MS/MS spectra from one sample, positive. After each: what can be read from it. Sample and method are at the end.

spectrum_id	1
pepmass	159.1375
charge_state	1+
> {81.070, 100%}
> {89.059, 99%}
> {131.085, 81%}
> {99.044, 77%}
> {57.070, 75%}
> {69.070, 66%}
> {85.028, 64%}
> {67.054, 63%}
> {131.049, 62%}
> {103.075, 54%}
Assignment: Ion C9H19O2+, likely [M+H]+ of C9H18O2; structure open. Confidence 0.95. Retention time: 10 s.
Possible structures for C9H18O2 [M+H]+ (probability): Perlargonic acid, CCCCCCCCC(=O)O: 0.17; 7-methyloctanoic acid, CC(C)CCCCCC(=O)O: 0.14; 6-methyloctanoic acid, CCC(C)CCCCC(=O)O: 0.07; 4-Methyl-octanoic Acid, CCCCC(C)CCC(=O)O: 0.05; 4-hydroxynon-2-en-1-ol, CCCCCC(O)C=CCO: 0.03; something else: 0.54
Peak formulas, by exact mass: 57.070: C4H9+; 67.054: C5H7+ (C4H12O2 lost); 69.070: C5H9+ (C4H10O2 lost); 81.070: C6H9+ (C3H10O2 lost); 103.075: C5H11O2+ (C4H8 lost)

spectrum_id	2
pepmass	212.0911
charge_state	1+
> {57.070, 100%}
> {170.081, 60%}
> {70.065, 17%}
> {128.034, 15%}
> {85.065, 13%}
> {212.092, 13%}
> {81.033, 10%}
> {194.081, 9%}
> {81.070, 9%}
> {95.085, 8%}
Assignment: The ion is C10H14NO4+. Confidence 0.99. Retention time: 11 s.
Peak formulas, by exact mass: 57.070: C4H9+; 70.065: C4H8N+; 81.033: C5H5O+; 81.070: C6H9+; 85.065: C5H9O+; 95.085: C7H11+; 128.034: C5H6NO3+ (C5H8O lost); 170.081: C8H12NO3+ (C2H2O lost); 194.081: C10H12NO3+ (H2O lost); 212.092: precursor

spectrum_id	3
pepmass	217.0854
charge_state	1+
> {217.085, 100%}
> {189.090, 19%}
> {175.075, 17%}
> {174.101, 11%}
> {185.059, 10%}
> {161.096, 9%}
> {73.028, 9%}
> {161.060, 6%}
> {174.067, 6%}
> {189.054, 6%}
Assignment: The ion is C13H13O3+. Confidence 1.00. Retention time: 11 s.
Peak formulas, by exact mass: 73.028: C3H5O2+; 161.060: C10H9O2+ (C3H4O lost); 161.096: C11H13O+ (C2O2 lost); 174.067: C11H10O2+•; 175.075: C11H11O2+ (C2H2O lost); 185.059: C12H9O2+ (CH4O lost); 189.054: C11H9O3+ (C2H4 lost); 189.090: C12H13O2+ (CO lost); 217.085: precursor

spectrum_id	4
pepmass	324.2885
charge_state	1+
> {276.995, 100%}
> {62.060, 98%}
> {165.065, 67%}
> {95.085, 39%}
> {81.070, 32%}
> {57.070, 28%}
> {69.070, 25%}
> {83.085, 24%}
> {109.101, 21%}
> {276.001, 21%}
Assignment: Fragments are those of a N-acylethanolamine. Mass fits NAE 18:2, C20H37NO2, as [M+H]+. Double-bond position and branching are not determined. Retention time: 12 s.
Peak formulas, by exact mass: 57.070: C4H9+; 62.060: C2H8NO+; 69.070: C5H9+; 81.070: C6H9+; 83.085: C6H11+; 95.085: C7H11+; 109.101: C8H13+

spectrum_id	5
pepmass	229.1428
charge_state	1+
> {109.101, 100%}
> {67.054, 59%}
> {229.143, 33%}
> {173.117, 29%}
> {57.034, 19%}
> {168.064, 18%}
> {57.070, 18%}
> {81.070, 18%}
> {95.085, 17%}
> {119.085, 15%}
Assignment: Ion C12H21O4+, likely [M+H]+ of C12H20O4; structure open. Confidence 0.91. Retention time: 13 s.
Peak formulas, by exact mass: 57.034: C3H5O+; 57.070: C4H9+; 67.054: C5H7+; 81.070: C6H9+; 95.085: C7H11+; 109.101: C8H13+; 119.085: C9H11+; 173.117: C9H17O3+ (C3H4O lost); 229.143: precursor

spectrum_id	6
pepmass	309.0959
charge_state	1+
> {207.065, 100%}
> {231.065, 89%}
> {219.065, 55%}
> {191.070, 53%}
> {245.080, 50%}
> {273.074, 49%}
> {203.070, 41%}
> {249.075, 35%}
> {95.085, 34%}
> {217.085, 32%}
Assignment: The ion is C15H17O7+. Confidence 0.99. Retention time: 13 s.
Peak formulas, by exact mass: 95.085: C7H11+; 191.070: C11H11O3+; 203.070: C12H11O3+; 207.065: C11H11O4+; 217.085: C13H13O3+ (C2H4O4 lost); 219.065: C12H11O4+ (C3H6O3 lost); 231.065: C13H11O4+ (C2H6O3 lost); 245.080: C14H13O4+ (CH2O2 + H2O lost); 249.075: C13H13O5+ (C2H4O2 lost); 273.074: C15H13O5+ (2 H2O lost)

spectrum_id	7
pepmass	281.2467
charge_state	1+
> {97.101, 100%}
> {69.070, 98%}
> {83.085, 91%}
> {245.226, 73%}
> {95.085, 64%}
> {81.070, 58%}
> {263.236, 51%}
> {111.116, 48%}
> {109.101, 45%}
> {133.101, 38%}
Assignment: The ion is C18H33O2+. Likely class: Fatty Acyls. Confidence 1.00. Retention time: 13 s.
Peak formulas, by exact mass: 69.070: C5H9+; 81.070: C6H9+; 83.085: C6H11+; 95.085: C7H11+; 97.101: C7H13+; 109.101: C8H13+; 111.116: C8H15+; 133.101: C10H13+; 245.226: C18H29+ (2 H2O lost); 263.236: C18H31O+ (H2O lost)

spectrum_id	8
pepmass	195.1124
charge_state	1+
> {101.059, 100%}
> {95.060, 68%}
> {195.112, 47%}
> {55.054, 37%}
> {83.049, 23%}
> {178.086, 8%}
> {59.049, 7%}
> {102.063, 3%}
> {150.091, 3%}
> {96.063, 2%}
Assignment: The ion is C10H15N2O2+. Confidence 0.97. Retention time: 16 s.
Peak formulas, by exact mass: 55.054: C4H7+; 59.049: C3H7O+; 83.049: C5H7O+; 95.060: C5H7N2+; 101.059: C5H9O2+ (C5H6N2 lost); 178.086: C10H12NO2+ (NH3 lost); 195.112: precursor

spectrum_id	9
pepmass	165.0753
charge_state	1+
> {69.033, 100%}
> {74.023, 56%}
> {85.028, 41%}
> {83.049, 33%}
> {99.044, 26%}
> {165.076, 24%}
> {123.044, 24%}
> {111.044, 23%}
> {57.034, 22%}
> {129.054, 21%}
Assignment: The ion is C6H13O5+. Confidence 1.00. Retention time: 16 s.
Possible structures (probability): Mannitol, OCC(O)C(O)C(O)C(O)CO as [M+H-H2O]+: 0.09; 1,5-anhydro-glucitol, OCC1OCC(O)C(O)C1O as [M+H]+: 0.09; 2-[(1R)-1,2-dihydroxyethyl]oxolane-3,4-diol, OCC(O)C1OCC(O)C1O as [M+H]+: 0.07; 3,4,5-trihydroxy-2-(hydroxymethyl)pentanal, O=CC(CO)C(O)C(O)CO as [M+H]+: 0.05; something else: 0.70
Peak formulas, by exact mass: 57.034: C3H5O+; 69.033: C4H5O+ (C2H8O4 lost); 83.049: C5H7O+ (CH6O4 lost); 85.028: C4H5O2+ (C2H8O3 lost); 99.044: C5H7O2+ (CH6O3 lost); 111.044: C6H7O2+ (3 H2O lost); 129.054: C6H9O3+ (2 H2O lost); 165.076: precursor

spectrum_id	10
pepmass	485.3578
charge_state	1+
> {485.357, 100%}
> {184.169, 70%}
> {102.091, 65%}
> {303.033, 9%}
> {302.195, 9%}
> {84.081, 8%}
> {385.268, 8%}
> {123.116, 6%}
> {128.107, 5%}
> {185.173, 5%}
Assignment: Ion C26H49N2O6+, likely [M+H]+ of C26H48N2O6; structure open. Confidence 0.99. Retention time: 18 s.
Possible structures for C26H48N2O6 [M+H]+ (probability): CC1(C)CC(OC(=O)CCC(=O)OC2CC(C)(C)N(CCO)C(C)(C)C2)CC(C)(C)N1CCO: 0.31; CC1(C)CC(O)CC(C)(C)N1CCOC(=O)CCC(=O)OCCN1C(C)(C)CC(O)CC1(C)C (in silico): 0.05; CCON1C(C)(C)CC(OC(=O)CCC(=O)OC2CC(C)(C)N(OCC)C(C)(C)C2)CC1(C)C: 0.04; CC(O)N1C(C)(C)CC(OC(=O)CCC(=O)OC2CC(C)(C)N(C(C)O)C(C)(C)C2)CC1(C)C: 0.03; something else: 0.57
Peak formulas, by exact mass: 84.081: C5H10N+; 102.091: C5H12NO+; 123.116: C9H15+; 128.107: C7H14NO+; 184.169: C11H22NO+; 302.195: C15H28NO5+; 385.268: C20H37N2O5+; 485.357: precursor

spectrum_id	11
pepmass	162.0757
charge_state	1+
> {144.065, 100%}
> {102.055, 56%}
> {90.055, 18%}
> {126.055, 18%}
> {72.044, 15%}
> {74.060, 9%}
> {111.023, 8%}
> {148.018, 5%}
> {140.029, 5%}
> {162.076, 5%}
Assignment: Ion C6H12NO4+, likely [M+H]+ of C6H11NO4; structure open. Confidence 0.91. Retention time: 20 s.
Peak formulas, by exact mass: 72.044: C3H6NO+ (C3H6O3 lost); 74.060: C3H8NO+ (C3H4O3 lost); 90.055: C3H8NO2+ (C3H4O2 lost); 102.055: C4H8NO2+ (C2H4O2 lost); 126.055: C6H8NO2+ (2 H2O lost); 144.065: C6H10NO3+ (H2O lost); 162.076: precursor

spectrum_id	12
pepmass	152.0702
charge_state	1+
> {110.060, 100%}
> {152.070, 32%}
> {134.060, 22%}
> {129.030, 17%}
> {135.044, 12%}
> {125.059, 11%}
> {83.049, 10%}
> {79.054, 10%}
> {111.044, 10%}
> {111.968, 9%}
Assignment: Ion C8H10NO2+, likely [M+H]+ of C8H9NO2; structure open. Confidence 0.90. Retention time: 20 s.
Peak formulas, by exact mass: 79.054: C6H7+ (C2H3NO2 lost); 83.049: C5H7O+ (C3H3NO lost); 110.060: C6H8NO+ (C2H2O lost); 111.044: C6H7O2+ (C2H3N lost); 125.059: C7H9O2+ (HCN lost); 134.060: C8H8NO+ (H2O lost); 135.044: C8H7O2+ (NH3 lost); 152.070: precursor

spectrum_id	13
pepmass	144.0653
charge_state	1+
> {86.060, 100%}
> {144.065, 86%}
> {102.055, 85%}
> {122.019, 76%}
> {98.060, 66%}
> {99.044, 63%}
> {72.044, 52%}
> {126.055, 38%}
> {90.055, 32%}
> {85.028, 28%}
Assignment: The ion is C6H10NO3+. Possibly formed in the source. Confidence 0.99. Retention time: 21 s.
Peak formulas, by exact mass: 72.044: C3H6NO+ (C3H4O2 lost); 85.028: C4H5O2+ (C2H5NO lost); 86.060: C4H8NO+ (C2H2O2 lost); 90.055: C3H8NO2+ (C3H2O lost); 98.060: C5H8NO+ (CH2O2 lost); 99.044: C5H7O2+ (CH3NO lost); 102.055: C4H8NO2+ (C2H2O lost); 126.055: C6H8NO2+ (H2O lost); 144.065: precursor

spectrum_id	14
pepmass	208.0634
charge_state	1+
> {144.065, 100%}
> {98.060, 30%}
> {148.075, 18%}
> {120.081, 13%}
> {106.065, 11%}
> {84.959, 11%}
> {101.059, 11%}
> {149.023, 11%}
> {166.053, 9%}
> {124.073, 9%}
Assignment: Ion C7H14NO4S+, likely [M+H]+ of C7H13NO4S; structure open. Likely class: Carboxylic acids and derivatives. Confidence 0.96. Retention time: 21 s.
Possible structures for C7H13NO4S [M+H]+ (probability): N-Acetylmethionine sulfoxide, CC(=O)NC(CCS(C)=O)C(=O)O: 0.46; something else: 0.54
Peak formulas, by exact mass: 98.060: C5H8NO+; 101.059: C5H9O2+; 106.065: C7H8N+; 144.065: C6H10NO3+ (CH4OS lost); 166.053: C5H12NO3S+ (C2H2O lost)

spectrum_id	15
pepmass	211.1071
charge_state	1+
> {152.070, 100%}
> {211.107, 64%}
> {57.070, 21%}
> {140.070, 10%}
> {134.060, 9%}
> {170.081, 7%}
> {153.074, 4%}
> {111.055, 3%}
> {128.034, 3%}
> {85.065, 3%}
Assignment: The ion is C10H15N2O3+. Confidence 1.00. Retention time: 22 s.
Possible structures for C10H14N2O3 [M+H]+ (probability): CC(=O)NCc1c(CO)cnc(C)c1O: 0.14; CC(=O)NCc1c(O)c(=O)cc(C)n1C: 0.05; something else: 0.81
Peak formulas, by exact mass: 57.070: C4H9+; 134.060: C8H8NO+ (C2H7NO2 lost); 140.070: C7H10NO2+ (C3H5NO lost); 152.070: C8H10NO2+ (C2H5NO lost); 170.081: C8H12NO3+ (C2H3N lost); 211.107: precursor

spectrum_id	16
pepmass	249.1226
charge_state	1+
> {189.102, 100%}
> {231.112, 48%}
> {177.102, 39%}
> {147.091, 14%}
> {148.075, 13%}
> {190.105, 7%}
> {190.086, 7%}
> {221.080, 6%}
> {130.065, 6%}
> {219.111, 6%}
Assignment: The ion is C13H17N2O3+. Confidence 0.97. Retention time: 26 s.
Peak formulas, by exact mass: 130.065: C9H8N+; 147.091: C9H11N2+; 148.075: C9H10NO+; 177.102: C10H13N2O+ (C3H4O2 lost); 189.102: C11H13N2O+ (C2H4O2 lost); 190.086: C11H12NO2+ (C2H5NO lost); 231.112: C13H15N2O2+ (H2O lost)

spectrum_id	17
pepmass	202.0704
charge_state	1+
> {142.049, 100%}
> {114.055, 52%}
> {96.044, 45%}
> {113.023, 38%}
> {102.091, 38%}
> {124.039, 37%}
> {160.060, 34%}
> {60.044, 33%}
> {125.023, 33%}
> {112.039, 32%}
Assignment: The ion is C8H12NO5+. Confidence 1.00. Retention time: 26 s.
Possible structures (probability): CC(=O)NC1C(=O)OC(CO)C(O)C1O as [M+H-H2O]+: 0.29; CC(=O)NC1=CC(O)C(CO)OC1=O as [M+H]+: 0.12; CC(=O)NC1C2OCC(O2)C2OC12O as [M+H]+: 0.05; something else: 0.54
Peak formulas, by exact mass: 60.044: C2H6NO+; 96.044: C5H6NO+; 102.091: C5H12NO+ (C3O4 lost); 112.039: C5H6NO2+ (C3H6O3 lost); 113.023: C5H5O3+ (C3H7NO2 lost); 114.055: C5H8NO2+ (C3H4O3 lost); 124.039: C6H6NO2+ (C2H6O3 lost); 125.023: C6H5O3+ (C2H7NO2 lost); 142.049: C6H8NO3+ (C2H4O2 lost); 160.060: C6H10NO4+ (C2H2O lost)

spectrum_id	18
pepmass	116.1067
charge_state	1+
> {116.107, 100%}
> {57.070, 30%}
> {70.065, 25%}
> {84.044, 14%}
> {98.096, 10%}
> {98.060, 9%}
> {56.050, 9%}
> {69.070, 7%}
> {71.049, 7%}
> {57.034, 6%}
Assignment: The ion is C6H14NO+. Possibly formed in the source. Confidence 1.00. Retention time: 27 s.
Peak formulas, by exact mass: 56.050: C3H6N+ (C3H8O lost); 57.034: C3H5O+ (C3H9N lost); 57.070: C4H9+ (C2H5NO lost); 69.070: C5H9+ (CH5NO lost); 70.065: C4H8N+ (C2H6O lost); 71.049: C4H7O+ (C2H7N lost); 98.096: C6H12N+ (H2O lost); 116.107: precursor

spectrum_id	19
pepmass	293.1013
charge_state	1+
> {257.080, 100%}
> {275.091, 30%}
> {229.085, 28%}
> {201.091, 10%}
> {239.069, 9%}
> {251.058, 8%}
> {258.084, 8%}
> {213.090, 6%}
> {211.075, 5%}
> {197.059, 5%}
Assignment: Altenuene, C15H16O6, [M+H]+, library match (level 2). SMILES COc1cc(O)c2c(c1)C1=CC(O)C(O)CC1(C)OC2=O Stereochemistry is not determined. Compound class: Organoheterocyclic compounds > Benzopyrans. Retention time: 27 s.
Peak formulas, by exact mass: 197.059: C13H9O2+ (C2H8O4 lost); 201.091: C13H13O2+ (C2H4O4 lost); 211.075: C14H11O2+ (CH6O4 lost); 213.090: C14H13O2+ (CH4O4 lost); 229.085: C14H13O3+ (CH2O2 + H2O lost); 239.069: C15H11O3+ (3 H2O lost); 257.080: C15H13O4+ (2 H2O lost); 275.091: C15H15O5+ (H2O lost)

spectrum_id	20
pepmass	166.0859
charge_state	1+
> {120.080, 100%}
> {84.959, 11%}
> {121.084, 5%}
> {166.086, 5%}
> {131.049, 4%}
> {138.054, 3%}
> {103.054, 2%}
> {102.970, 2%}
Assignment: Putatively Phenylalanine (C9H11NO2, [M+H]+): NC(Cc1ccccc1)C(=O)O. Belongs to Organic acids and derivatives > Carboxylic acids and derivatives. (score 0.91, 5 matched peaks). Retention time: 27 s.
Peak formulas, by exact mass: 103.054: C8H7+ (CH5NO2 lost); 120.080: C8H10N+ (CH2O2 lost); 131.049: C9H7O+ (H2O + NH3 lost); 166.086: precursor

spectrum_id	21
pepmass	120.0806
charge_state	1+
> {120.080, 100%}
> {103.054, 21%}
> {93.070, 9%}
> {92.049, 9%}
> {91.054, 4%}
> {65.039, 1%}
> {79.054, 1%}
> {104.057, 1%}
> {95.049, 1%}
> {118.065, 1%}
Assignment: The ion is C8H10N+. Possibly formed in the source. Confidence 1.00. Retention time: 27 s.
Peak formulas, by exact mass: 65.039: C5H5+ (C3H5N lost); 79.054: C6H7+ (C2H3N lost); 91.054: C7H7+ (CH3N lost); 92.049: C6H6N+ (C2H4 lost); 93.070: C7H9+ (HCN lost); 103.054: C8H7+ (NH3 lost); 120.080: precursor

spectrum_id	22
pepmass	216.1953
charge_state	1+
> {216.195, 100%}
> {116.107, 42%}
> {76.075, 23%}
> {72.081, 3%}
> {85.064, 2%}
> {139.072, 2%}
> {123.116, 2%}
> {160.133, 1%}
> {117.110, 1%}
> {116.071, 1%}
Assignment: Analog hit: 4-Hydroxy-1-(2-hydroxyethyl)-2,2,6,6-tetramethylpiperidine | CC1(C)CC(O)CC(C)(C)N1CCO | [M+H]+ | delta +14.0157 | +CH2. That gives C12H25NO2 ([M+H]+). Treat the relationship as a lead only. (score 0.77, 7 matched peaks). Retention time: 28 s.
Peak formulas, by exact mass: 72.081: C4H10N+; 76.075: C3H10NO+; 85.064: C5H9O+; 116.107: C6H14NO+; 123.116: C9H15+ (C3H11NO2 lost); 216.195: precursor

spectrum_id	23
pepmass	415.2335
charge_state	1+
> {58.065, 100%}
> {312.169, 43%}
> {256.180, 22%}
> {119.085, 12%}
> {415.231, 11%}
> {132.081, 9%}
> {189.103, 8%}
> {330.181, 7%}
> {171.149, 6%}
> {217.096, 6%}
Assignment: Tentative: Tentoxin (C22H30N4O4, [M+H]+), CC(C)CC1NC(=O)C(C)N(C)C(=O)CNC(=O)C(=Cc2ccccc2)N(C)C1=O, or a close isomer. (Organic acids and derivatives / Carboxylic acids and derivatives). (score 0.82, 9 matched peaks). Retention time: 29 s.
Peak formulas, by exact mass: 58.065: C3H8N+; 132.081: C9H10N+; 171.149: C9H19N2O+; 217.096: C12H13N2O2+; 256.180: C16H22N3+; 312.169: C18H22N3O2+; 330.181: C18H24N3O3+ (C4H7NO lost); 415.231: precursor

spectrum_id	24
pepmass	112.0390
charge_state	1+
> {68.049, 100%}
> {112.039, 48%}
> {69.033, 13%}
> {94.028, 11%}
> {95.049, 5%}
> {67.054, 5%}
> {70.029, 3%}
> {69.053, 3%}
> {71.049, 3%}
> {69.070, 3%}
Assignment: Level 3: related to the [M+H]+ ion of 3-Furoic acid, O=C(O)c1ccoc1, with +HN -O (-0.9840 Da). Likely C5H5NO2, observed as [M+H]+. Most simply O replaced by NH (such as acid to amide), position undetermined. The link is tentative. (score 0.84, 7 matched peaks). Retention time: 30 s.
Peak formulas, by exact mass: 68.049: C4H6N+ (CO2 lost); 69.033: C4H5O+ (HNCO lost); 70.029: C3H4NO+ (C2H2O lost); 94.028: C5H4NO+ (H2O lost); 112.039: precursor

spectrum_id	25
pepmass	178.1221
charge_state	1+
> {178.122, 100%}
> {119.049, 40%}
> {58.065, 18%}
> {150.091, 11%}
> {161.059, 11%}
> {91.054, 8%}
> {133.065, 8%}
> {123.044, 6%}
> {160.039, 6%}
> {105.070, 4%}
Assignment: The ion is C11H16NO+. Confidence 0.96. Retention time: 30 s.
Possible structures for C11H16NO [M]+ (probability): (2-formylphenyl)methyl-trimethylazanium, C[N+](C)(C)Cc1ccccc1C=O: 0.25; trimethyl(phenacyl)azanium, C[N+](C)(C)CC(=O)c1ccccc1: 0.04; (3-formylphenyl)methyl-trimethylazanium, C[N+](C)(C)Cc1cccc(C=O)c1: 0.03; something else: 0.68
Peak formulas, by exact mass: 58.065: C3H8N+; 91.054: C7H7+ (C4H9NO lost); 105.070: C8H9+ (C3H7NO lost); 119.049: C8H7O+ (C3H9N lost); 133.065: C9H9O+ (C2H7N lost); 150.091: C9H12NO+ (C2H4 lost); 178.122: precursor

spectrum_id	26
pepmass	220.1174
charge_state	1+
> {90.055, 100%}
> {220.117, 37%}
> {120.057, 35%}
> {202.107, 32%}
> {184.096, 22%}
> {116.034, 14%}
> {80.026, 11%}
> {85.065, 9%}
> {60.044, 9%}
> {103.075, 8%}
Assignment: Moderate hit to pantothenic acid, OC(=O)CCNC(=O)C(O)C(C)(C)CO; C9H17NO5 as [M+H]+. The formula is firmer than the structure. Belongs to Organic oxygen compounds > Organooxygen compounds. Retention time: 32 s.
Peak formulas, by exact mass: 85.065: C5H9O+; 90.055: C3H8NO2+; 103.075: C5H11O2+; 116.034: C4H6NO3+; 184.096: C9H14NO3+ (2 H2O lost); 202.107: C9H16NO4+ (H2O lost); 220.117: precursor

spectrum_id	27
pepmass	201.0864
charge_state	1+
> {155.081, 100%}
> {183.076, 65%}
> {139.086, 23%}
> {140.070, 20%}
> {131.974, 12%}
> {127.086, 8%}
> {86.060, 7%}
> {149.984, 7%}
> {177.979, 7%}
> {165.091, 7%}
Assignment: Ion C8H13N2O4+, likely [M+H]+ of C8H12N2O4; structure open. Confidence 0.76. Retention time: 34 s.
Peak formulas, by exact mass: 86.060: C4H8NO+; 127.086: C6H11N2O+ (C2H2O3 lost); 139.086: C7H11N2O+ (CH2O3 lost); 140.070: C7H10NO2+ (CH3NO2 lost); 155.081: C7H11N2O2+ (CH2O2 lost); 183.076: C8H11N2O3+ (H2O lost)

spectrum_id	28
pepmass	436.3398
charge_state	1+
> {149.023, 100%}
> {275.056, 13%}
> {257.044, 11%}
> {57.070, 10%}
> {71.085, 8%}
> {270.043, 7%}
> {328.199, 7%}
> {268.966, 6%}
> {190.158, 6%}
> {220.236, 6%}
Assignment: Ion C26H46NO4+, likely [M+NH4]+ of C26H42O4; structure open. Likely class: Benzene and substituted derivatives. Confidence 0.94. Retention time: 34 s.
Possible structures for C26H42O4 [M+NH4]+ (probability): Dinonyl phthalate, CCCCCCCCCOC(=O)c1ccccc1C(=O)OCCCCCCCCC: 0.04; Di(2,6-dimethyl-4-heptyl) phthalate, CC(C)CC(CC(C)C)OC(=O)c1ccccc1C(=O)OC(CC(C)C)CC(C)C: 0.04; bis(2-propylhexyl) benzene-1,4-dicarboxylate, CCCCC(CCC)COC(=O)c1ccc(C(=O)OCC(CCC)CCCC)cc1: 0.03; bis(3,5,5-trimethylhexyl) benzene-1,4-dicarboxylate, CC(CCOC(=O)c1ccc(C(=O)OCCC(C)CC(C)(C)C)cc1)CC(C)(C)C: 0.03; something else: 0.86
Peak formulas, by exact mass: 57.070: C4H9+; 71.085: C5H11+; 149.023: C8H5O3+; 190.158: C13H20N+

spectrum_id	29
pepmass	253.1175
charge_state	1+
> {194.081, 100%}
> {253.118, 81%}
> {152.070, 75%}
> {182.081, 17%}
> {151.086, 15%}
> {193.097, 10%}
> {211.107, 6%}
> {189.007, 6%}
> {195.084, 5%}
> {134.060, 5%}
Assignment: Ion C12H17N2O4+, likely [M+H]+ of C12H16N2O4; structure open. Confidence 0.91. Retention time: 37 s.
Possible structures for C12H16N2O4 [M+H]+ (probability): CC(=O)NCc1c(COC(C)=O)cnc(C)c1O (in silico): 0.09; N-[[3-(acetamidomethoxy)phenoxy]methyl]acetamide, CC(=O)NCOc1cccc(OCNC(C)=O)c1: 0.04; COC(=O)C1(NC(C)=O)CC(C)C(C)=C(C#N)O1: 0.03; something else: 0.84
Peak formulas, by exact mass: 134.060: C8H8NO+; 151.086: C8H11N2O+; 152.070: C8H10NO2+; 182.081: C9H12NO3+ (C3H5NO lost); 193.097: C10H13N2O2+ (C2H4O2 lost); 194.081: C10H12NO3+ (C2H5NO lost); 211.107: C10H15N2O3+ (C2H2O lost); 253.118: precursor

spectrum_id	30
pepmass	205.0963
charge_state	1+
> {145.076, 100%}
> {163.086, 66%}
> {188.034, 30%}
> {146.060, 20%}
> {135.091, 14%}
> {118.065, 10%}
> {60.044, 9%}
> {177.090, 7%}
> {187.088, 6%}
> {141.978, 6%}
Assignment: The ion is C11H13N2O2+. Confidence 0.99. Retention time: 38 s.
Possible structures for C11H12N2O2 [M+H]+ (probability): N-(2-oxo-3,4-dihydro-1H-quinolin-3-yl)acetamide, CC(=O)NC1Cc2ccccc2NC1=O: 0.13; something else: 0.87
Peak formulas, by exact mass: 60.044: C2H6NO+; 118.065: C8H8N+ (C3H5NO2 lost); 135.091: C8H11N2+ (C3H2O2 lost); 145.076: C9H9N2+ (C2H4O2 lost); 146.060: C9H8NO+ (C2H5NO lost); 163.086: C9H11N2O+ (C2H2O lost)

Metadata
Sample origin: Alternaria
Mass spectrometer: Q Exactive
Study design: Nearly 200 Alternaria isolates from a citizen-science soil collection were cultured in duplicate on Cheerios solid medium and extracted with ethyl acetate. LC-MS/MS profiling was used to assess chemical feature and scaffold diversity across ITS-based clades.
Material: fungal culture extract
Method: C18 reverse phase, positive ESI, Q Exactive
Time: 3 weeks
Extract: ethyl acetate
Project: Chemical and Genetic Fungal Diversity
